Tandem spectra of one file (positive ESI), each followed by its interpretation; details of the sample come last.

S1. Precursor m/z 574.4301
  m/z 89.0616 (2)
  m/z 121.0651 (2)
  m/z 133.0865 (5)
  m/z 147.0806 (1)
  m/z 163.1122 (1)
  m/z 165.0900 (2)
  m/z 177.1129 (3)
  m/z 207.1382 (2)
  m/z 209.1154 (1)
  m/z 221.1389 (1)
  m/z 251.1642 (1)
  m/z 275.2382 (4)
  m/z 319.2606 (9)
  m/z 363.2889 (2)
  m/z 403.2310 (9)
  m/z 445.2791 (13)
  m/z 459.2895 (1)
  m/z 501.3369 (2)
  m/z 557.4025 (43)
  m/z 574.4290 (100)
C31H60NO8+; most likely C31H56O8 as [M+NH4]+. No structure assigned. Class: Benzene and substituted derivatives. (p = 0.99). Observed at 114 s.
Peaks: 574.4290: C31H60NO8+ (precursor); 557.4025: C31H57O8+ (NH3 lost); 445.2791: C23H41O8+; 403.2310: C20H35O8+; 275.2382: C19H31O+; 207.1382: C13H19O2+; 165.0900: C10H13O2+; 121.0651: C8H9O+

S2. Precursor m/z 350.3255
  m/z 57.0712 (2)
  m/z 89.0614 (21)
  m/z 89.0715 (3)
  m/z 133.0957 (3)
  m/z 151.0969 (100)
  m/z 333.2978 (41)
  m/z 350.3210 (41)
C19H44NO4+; most likely C19H40O4 as [M+NH4]+. No structure assigned. (p = 0.95). Observed at 134 s.
Candidates for C19H40O4 [M+NH4]+, with the chance of each: 2-[2-(2-tridecoxyethoxy)ethoxy]ethanol, CCCCCCCCCCCCCOCCOCCOCCO: 0.50; 2-[2-[2-(11-methyldodecoxy)ethoxy]ethoxy]ethanol, CC(C)CCCCCCCCCCOCCOCCOCCO: 0.08; not listed: 0.42
Peaks: 333.2978: C19H41O4+ (NH3 lost); 151.0969: C6H15O4+

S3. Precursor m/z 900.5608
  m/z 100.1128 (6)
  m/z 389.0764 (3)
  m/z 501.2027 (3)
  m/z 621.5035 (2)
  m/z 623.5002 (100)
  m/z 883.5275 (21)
Fragments are those of a phosphatidylinositol. Mass fits PI 38:6, C47H79O13P, as [M+NH4]+. Observed at 305 s.
Peaks: 883.5275: C47H80O13P+ (NH3 lost); 100.1128: C6H14N+

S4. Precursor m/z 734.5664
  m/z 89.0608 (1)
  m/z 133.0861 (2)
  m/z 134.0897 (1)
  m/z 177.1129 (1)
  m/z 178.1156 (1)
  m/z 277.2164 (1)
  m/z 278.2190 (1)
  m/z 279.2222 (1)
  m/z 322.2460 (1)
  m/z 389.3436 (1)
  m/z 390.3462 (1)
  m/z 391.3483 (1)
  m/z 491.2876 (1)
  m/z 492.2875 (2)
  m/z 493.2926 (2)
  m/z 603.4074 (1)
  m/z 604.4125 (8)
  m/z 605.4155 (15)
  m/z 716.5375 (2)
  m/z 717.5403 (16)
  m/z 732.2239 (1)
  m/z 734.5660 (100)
Ion formula C40H81NO8P+; adduct and structure open. (p = 1.00). Observed at 199 s.
Peaks: 734.5660: C40H81NO8P+ (precursor); 717.5403: C40H78O8P+ (NH3 lost); 605.4155: C32H62O8P+; 493.2926: C24H46O8P+; 389.3436: C26H45O2+; 277.2164: C18H29O2+

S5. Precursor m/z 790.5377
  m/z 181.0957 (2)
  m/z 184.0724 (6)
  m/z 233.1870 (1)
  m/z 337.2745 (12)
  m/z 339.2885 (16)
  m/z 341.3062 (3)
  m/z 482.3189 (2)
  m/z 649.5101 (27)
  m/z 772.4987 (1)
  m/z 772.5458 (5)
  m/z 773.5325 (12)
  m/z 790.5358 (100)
Ion formula C45H77NO8P+; adduct and structure open. (p = 0.96). Observed at 309 s.
Peaks: 790.5358: C45H77NO8P+ (precursor); 773.5325: C45H76NO7P+•; 341.3062: C21H41O3+; 339.2885: C21H39O3+; 337.2745: C21H37O3+; 184.0724: C5H15NO4P+

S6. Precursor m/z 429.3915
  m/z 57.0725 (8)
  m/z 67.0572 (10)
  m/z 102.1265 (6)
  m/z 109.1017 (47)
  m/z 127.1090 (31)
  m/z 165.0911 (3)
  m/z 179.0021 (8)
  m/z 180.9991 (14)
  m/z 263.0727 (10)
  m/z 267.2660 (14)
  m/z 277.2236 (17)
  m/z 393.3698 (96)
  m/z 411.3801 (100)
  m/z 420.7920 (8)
C26H53O4+; most likely C26H52O4 as [M+H]+. No structure assigned. (p = 0.98). Observed at 272 s.
Peaks: 411.3801: C26H51O3+ (H2O lost); 393.3698: C26H49O2+ (2 H2O lost); 267.2660: C18H35O+; 109.1017: C8H13+

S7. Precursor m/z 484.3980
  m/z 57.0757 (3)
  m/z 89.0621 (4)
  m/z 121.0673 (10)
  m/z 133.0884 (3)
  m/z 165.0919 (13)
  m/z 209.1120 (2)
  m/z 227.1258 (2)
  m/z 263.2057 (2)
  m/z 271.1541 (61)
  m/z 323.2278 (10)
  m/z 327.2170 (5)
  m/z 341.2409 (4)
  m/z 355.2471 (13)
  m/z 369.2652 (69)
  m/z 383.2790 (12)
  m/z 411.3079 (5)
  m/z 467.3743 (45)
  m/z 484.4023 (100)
C28H54NO5+; most likely C28H50O5 as [M+NH4]+. No structure assigned. (p = 0.82). Observed at 191 s.
Peaks: 484.4023: C28H54NO5+ (precursor); 467.3743: C28H51O5+ (NH3 lost); 411.3079: C24H43O5+ (C4H11N lost); 383.2790: C22H39O5+; 369.2652: C21H37O5+; 355.2471: C20H35O5+; 327.2170: C18H31O5+; 271.1541: C14H23O5+; 165.0919: C10H13O2+

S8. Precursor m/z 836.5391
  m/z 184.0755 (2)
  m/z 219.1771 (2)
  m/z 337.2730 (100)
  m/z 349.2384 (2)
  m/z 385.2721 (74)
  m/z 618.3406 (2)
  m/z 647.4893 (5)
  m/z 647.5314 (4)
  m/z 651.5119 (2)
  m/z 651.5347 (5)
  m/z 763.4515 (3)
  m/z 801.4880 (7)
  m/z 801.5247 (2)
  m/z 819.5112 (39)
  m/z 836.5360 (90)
C46H79NO10P+; most likely C46H75O10P as [M+NH4]+. No structure assigned. (p = 0.94). Observed at 271 s.
Peaks: 836.5360: C46H79NO10P+ (precursor); 819.5112: C46H76O10P+ (NH3 lost); 647.4893: C39H67O7+; 337.2730: C21H37O3+

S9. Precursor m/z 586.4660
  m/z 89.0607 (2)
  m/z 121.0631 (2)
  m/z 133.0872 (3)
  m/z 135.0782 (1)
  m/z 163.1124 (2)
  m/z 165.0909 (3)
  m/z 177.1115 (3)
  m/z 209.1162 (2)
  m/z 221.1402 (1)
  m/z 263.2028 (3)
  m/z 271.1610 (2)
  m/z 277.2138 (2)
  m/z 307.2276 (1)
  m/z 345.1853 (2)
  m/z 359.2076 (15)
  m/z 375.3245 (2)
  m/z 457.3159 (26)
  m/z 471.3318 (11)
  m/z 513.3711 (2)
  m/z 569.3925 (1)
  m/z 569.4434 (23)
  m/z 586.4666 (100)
C33H64NO7+; most likely C33H60O7 as [M+NH4]+. No structure assigned. Class: Benzene and substituted derivatives. (p = 0.98). Observed at 198 s.
Peaks: 586.4666: C33H64NO7+ (precursor); 569.4434: C33H61O7+ (NH3 lost); 471.3318: C26H47O7+; 457.3159: C25H45O7+; 359.2076: C18H31O7+; 307.2276: C19H31O3+; 277.2138: C18H29O2+; 209.1162: C12H17O3+; 165.0909: C10H13O2+; 163.1124: C11H15O+

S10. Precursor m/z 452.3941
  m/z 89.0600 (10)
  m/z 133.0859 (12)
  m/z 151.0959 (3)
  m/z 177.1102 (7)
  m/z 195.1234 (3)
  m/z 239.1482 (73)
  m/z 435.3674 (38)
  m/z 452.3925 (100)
C24H54NO6+; most likely C24H50O6 as [M+NH4]+. No structure assigned. (p = 0.98). Observed at 147 s.
Candidates for C24H50O6 [M+NH4]+, with the chance of each: CCCCCCCCCCCCCCOCCOCCOCCOCCOCCO: 0.43; CCCCCCCCCCCCC(C)OCCOCCOCCOCCOCCO (in silico): 0.05; not listed: 0.52
Peaks: 452.3925: C24H54NO6+ (precursor); 435.3674: C24H51O6+ (NH3 lost); 239.1482: C10H23O6+; 195.1234: C8H19O5+; 151.0959: C6H15O4+

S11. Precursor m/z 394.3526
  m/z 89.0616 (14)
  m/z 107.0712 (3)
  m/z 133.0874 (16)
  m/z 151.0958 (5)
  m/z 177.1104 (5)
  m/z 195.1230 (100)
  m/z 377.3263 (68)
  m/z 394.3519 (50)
C21H48NO5+; most likely C21H44O5 as [M+NH4]+. No structure assigned. (p = 0.95). Observed at 126 s.
Candidates for C21H44O5 [M+NH4]+, with the chance of each: 2-[2-[2-(2-tridecoxyethoxy)ethoxy]ethoxy]ethanol, CCCCCCCCCCCCCOCCOCCOCCOCCO: 0.26; 2-[2-[2-[2-(11-methyldodecoxy)ethoxy]ethoxy]ethoxy]ethanol, CC(C)CCCCCCCCCCOCCOCCOCCOCCO: 0.03; not listed: 0.71
Peaks: 394.3519: C21H48NO5+ (precursor); 377.3263: C21H45O5+ (NH3 lost); 195.1230: C8H19O5+; 151.0958: C6H15O4+

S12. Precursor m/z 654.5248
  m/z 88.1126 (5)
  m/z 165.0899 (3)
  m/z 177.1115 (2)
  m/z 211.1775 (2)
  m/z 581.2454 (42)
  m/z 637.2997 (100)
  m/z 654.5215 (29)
No annotation. Observed at 242 s.

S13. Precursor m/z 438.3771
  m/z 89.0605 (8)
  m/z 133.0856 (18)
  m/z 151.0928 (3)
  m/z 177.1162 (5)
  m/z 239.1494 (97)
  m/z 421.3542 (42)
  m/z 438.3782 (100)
C23H52NO6+; most likely C23H48O6 as [M+NH4]+. No structure assigned. Class: Organooxygen compounds. (p = 0.98). Observed at 124 s.
Candidates for C23H48O6 [M+NH4]+, with the chance of each: 2-[2-[2-[2-(2-tridecoxyethoxy)ethoxy]ethoxy]ethoxy]ethanol, CCCCCCCCCCCCCOCCOCCOCCOCCOCCO: 0.20; CCCCCCCCCCCC(C)OCCOCCOCCOCCOCCO (in silico): 0.08; CC(C)CC(C)CCCC(C)CCOCCOCCOCCOCCOCCO: 0.03; not listed: 0.69
Peaks: 438.3782: C23H52NO6+ (precursor); 421.3542: C23H49O6+ (NH3 lost); 239.1494: C10H23O6+

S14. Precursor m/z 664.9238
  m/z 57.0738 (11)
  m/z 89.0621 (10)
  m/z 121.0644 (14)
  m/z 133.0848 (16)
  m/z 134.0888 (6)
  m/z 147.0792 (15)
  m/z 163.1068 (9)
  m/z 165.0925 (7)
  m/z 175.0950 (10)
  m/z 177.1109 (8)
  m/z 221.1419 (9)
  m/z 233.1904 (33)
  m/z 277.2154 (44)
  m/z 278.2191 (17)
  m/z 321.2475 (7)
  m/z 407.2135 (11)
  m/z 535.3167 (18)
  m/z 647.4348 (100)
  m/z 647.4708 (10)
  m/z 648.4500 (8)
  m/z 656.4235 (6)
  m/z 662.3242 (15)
Unknown. Observed at 197 s.

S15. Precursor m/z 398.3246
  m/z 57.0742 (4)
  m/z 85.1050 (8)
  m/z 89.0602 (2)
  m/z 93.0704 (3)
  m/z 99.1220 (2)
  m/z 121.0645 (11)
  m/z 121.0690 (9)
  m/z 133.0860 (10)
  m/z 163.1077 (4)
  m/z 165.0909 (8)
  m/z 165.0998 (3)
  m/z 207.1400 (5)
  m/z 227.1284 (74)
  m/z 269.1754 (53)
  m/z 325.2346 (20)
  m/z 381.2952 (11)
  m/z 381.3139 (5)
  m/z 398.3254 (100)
Ion formula C23H44NO4+; adduct and structure open. Class: Benzene and substituted derivatives. (p = 1.00). Observed at 124 s.
Peaks: 398.3254: C23H44NO4+ (precursor); 325.2346: C19H33O4+ (C4H11N lost); 269.1754: C15H25O4+; 227.1284: C12H19O4+; 165.0909: C10H13O2+; 121.0645: C8H9O+; 93.0704: C7H9+

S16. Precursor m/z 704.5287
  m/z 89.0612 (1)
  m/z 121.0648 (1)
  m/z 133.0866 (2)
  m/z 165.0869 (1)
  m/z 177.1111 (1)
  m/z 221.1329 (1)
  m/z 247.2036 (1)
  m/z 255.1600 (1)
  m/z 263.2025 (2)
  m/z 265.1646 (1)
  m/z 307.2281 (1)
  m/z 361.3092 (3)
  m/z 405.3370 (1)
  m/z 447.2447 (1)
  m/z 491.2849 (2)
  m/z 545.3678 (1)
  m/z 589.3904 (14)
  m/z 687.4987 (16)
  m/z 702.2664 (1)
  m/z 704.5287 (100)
C38H74NO10+; most likely C38H70O10 as [M+NH4]+. No structure assigned. (p = 0.95). Observed at 173 s.
Peaks: 704.5287: C38H74NO10+ (precursor); 687.4987: C38H71O10+ (NH3 lost); 589.3904: C31H57O10+; 491.2849: C24H43O10+; 361.3092: C24H41O2+; 307.2281: C19H31O3+; 265.1646: C12H25O6+; 247.2036: C17H27O+; 121.0648: C8H9O+

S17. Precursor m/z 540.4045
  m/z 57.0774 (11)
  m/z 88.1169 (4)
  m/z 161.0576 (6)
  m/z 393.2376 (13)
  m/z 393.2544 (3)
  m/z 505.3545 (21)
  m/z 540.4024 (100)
Unassigned. Observed at 311 s.

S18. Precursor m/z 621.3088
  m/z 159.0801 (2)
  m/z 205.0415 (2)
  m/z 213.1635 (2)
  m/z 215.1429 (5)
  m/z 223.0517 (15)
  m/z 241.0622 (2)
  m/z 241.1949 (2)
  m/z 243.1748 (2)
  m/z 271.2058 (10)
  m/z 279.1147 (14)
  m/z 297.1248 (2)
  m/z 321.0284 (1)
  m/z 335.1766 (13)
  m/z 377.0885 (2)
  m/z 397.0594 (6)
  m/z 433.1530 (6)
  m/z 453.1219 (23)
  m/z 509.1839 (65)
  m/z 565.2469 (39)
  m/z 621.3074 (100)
C33H51O7P2+; most likely C33H50O7P2 as [M+H]+. No structure assigned. Class: Benzene and substituted derivatives. (p = 0.95). Observed at 285 s.
Candidates for C33H50O7P2 [M+H]+, with the chance of each: CC(C)(C)c1ccc(OP2OCC3(CO2)COP(=O)(Oc2ccc(C(C)(C)C)cc2C(C)(C)C)OC3)c(C(C)(C)C)c1: 0.30; CC(C)(C)c1ccc(OP2(=O)OCC3(CO2)COP(=O)(c2ccc(C(C)(C)C)cc2C(C)(C)C)OC3)c(C(C)(C)C)c1 (in silico): 0.04; not listed: 0.66
Peaks: 621.3074: C33H51O7P2+ (precursor); 565.2469: C29H43O7P2+ (C4H8 lost); 509.1839: C25H35O7P2+; 453.1219: C21H27O7P2+; 433.1530: C19H31O7P2+; 397.0594: C17H19O7P2+; 271.2058: C19H27O+; 223.0517: C11H12O3P+; 215.1429: C15H19O+

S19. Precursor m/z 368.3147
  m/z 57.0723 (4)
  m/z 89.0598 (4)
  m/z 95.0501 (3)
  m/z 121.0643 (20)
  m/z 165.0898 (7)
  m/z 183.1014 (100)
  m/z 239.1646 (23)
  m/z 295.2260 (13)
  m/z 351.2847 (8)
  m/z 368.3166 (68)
C22H42NO3+; most likely C22H38O3 as [M+NH4]+. No structure assigned. (p = 0.91). Observed at 149 s.
Peaks: 368.3166: C22H42NO3+ (precursor); 295.2260: C18H31O3+ (C4H11N lost); 239.1646: C14H23O3+; 183.1014: C10H15O3+; 165.0898: C10H13O2+; 121.0643: C8H9O+

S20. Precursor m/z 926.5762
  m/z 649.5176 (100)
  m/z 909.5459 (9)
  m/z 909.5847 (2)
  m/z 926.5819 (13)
[M+NH4]+ of PI 40:7, C49H81O13P (rule-based lipid annotation). Observed at 310 s.
Peaks: 926.5819: C49H85NO13P+ (precursor); 909.5459: C49H82O13P+ (NH3 lost)

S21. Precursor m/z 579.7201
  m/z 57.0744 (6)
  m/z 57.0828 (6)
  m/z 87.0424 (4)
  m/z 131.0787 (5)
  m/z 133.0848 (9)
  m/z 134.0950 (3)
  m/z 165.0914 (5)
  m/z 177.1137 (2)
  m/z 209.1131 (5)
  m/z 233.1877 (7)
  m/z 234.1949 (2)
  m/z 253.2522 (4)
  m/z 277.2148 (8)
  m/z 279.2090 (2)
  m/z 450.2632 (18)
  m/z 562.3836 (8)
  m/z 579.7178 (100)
Not annotated. Observed at 173 s.

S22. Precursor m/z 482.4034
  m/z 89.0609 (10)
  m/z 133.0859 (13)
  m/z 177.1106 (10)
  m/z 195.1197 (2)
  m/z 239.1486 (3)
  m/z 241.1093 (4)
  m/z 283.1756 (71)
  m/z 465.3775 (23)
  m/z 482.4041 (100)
C25H56NO7+; most likely C25H52O7 as [M+NH4]+. No structure assigned. (p = 0.94). Observed at 121 s.
Candidates for C25H52O7 [M+NH4]+, with the chance of each: CCCCCCCCCCCCCOCCOCCOCCOCCOCCOCCO: 0.22; CCCCCCCCCCCC(C)OCCOCCOCCOCCOCCOCCO (in silico): 0.10; not listed: 0.68
Peaks: 482.4041: C25H56NO7+ (precursor); 465.3775: C25H53O7+ (NH3 lost); 283.1756: C12H27O7+

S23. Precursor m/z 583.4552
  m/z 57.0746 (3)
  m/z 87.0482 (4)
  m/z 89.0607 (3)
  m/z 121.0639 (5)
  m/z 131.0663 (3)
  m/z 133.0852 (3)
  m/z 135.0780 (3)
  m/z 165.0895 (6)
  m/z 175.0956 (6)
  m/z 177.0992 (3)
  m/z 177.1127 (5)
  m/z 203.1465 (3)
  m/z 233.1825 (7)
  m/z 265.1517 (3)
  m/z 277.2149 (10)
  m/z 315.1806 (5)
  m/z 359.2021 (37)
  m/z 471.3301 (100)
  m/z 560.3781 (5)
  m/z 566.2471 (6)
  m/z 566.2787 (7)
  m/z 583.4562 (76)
Ion formula C34H63O7+; adduct and structure open. Another ion of the same compound would help confirm this. (p = 0.95). Observed at 219 s.
Peaks: 583.4562: C34H63O7+ (precursor); 471.3301: C26H47O7+; 315.1806: C16H27O6+; 277.2149: C18H29O2+; 175.0956: C8H15O4+; 121.0639: C8H9O+

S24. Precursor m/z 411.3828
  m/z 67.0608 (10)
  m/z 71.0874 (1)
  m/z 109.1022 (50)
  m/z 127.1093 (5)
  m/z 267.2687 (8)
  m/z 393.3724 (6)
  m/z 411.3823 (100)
Ion formula C26H51O3+; adduct and structure open. (p = 1.00). Observed at 272 s.
Peaks: 411.3823: C26H51O3+ (precursor); 393.3724: C26H49O2+ (H2O lost); 267.2687: C18H35O+; 109.1022: C8H13+

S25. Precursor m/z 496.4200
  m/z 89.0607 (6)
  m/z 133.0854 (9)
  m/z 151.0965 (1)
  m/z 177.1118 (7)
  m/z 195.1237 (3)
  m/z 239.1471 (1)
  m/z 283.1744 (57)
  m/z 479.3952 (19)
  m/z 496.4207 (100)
C26H58NO7+; most likely C26H54O7 as [M+NH4]+. No structure assigned. (p = 0.99). Observed at 142 s.
Candidates for C26H54O7 [M+NH4]+, with the chance of each: 3,6,9,12,15,18-Hexaoxadotriacontan-1-ol, CCCCCCCCCCCCCCOCCOCCOCCOCCOCCOCCO: 0.30; CCCCCCCCCCCCC(C)OCCOCCOCCOCCOCCOCCO (in silico): 0.07; not listed: 0.63
Peaks: 496.4207: C26H58NO7+ (precursor); 479.3952: C26H55O7+ (NH3 lost); 283.1744: C12H27O7+; 195.1237: C8H19O5+

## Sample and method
Sample origin: Rattus norvegicus
Run details: treatment: 10 minutes exercise; material: isolated skeletal muscle mitochondria (gastrocnemius); strain: high capacity runner (HCR); method: positive mode
Dataset: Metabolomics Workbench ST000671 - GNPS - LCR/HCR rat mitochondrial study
